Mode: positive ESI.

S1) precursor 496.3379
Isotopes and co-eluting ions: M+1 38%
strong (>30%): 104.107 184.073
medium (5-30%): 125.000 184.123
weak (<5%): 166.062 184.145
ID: lysophosphatidylcholine; LPC 16:0; C24H50NO7P; [M+H]+. Retention time: 9.1 min. Energy setting: 37.
Annotated peaks: m/z 104.107 C5H14NO+ | m/z 125.000 C2H6O4P+ | m/z 166.062 C5H13NO3P+ | m/z 184.073 C5H15NO4P+

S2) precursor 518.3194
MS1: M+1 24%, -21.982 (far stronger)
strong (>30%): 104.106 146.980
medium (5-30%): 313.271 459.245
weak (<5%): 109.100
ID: Lipid LPC 16:0 (C24H50NO7P, [M+Na]+); chains and positions are not fixed. Retention time: 9.1 min. Energy setting: 39.
Annotated peaks: m/z 104.106 C5H14NO+ | m/z 109.100 C8H13+ | m/z 146.980 C2H5NaO4P+ | m/z 313.271 C19H37O3+ | m/z 459.245 C21H41NaO7P+ loss of C3H9N

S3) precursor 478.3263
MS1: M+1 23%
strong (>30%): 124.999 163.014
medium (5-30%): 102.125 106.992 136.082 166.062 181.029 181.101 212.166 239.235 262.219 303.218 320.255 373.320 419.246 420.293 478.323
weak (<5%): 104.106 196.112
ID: Ion formula C24H49NO6P+; adduct and structure open. Class: Glycerophospholipids. Retention time: 9.2 min. Energy setting: 35.8.
Annotated peaks: m/z 104.106 C5H14NO+ | m/z 124.999 C2H6O4P+ | m/z 163.014 C5H8O4P+ | m/z 166.062 C5H13NO3P+ | m/z 196.112 C14H14N+ | m/z 239.235 C16H31O+ | m/z 478.323 C24H49NO6P+ (precursor)

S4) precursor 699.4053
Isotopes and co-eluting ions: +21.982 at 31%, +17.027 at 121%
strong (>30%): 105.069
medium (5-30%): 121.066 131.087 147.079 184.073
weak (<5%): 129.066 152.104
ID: Unknown. Retention time: 9.2 min. Energy setting: 53.

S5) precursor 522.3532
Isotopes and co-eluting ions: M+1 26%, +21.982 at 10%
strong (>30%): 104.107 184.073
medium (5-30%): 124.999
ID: Level 3: LPC 18:1 | C26H52NO7P | [M+H]+. Retention time: 9.2 min. Energy setting: 39.
Annotated peaks: m/z 104.107 C5H14NO+ | m/z 124.999 C2H6O4P+ | m/z 184.073 C5H15NO4P+

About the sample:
Source: Homo sapiens
Mass spectrometer: Agilent 6550 QTOF
Run details: material: follicular fluid; method: RPLC positive mode; clinical group: unexplained infertility; fertility status: UI; sample source: Follicular fluid
Data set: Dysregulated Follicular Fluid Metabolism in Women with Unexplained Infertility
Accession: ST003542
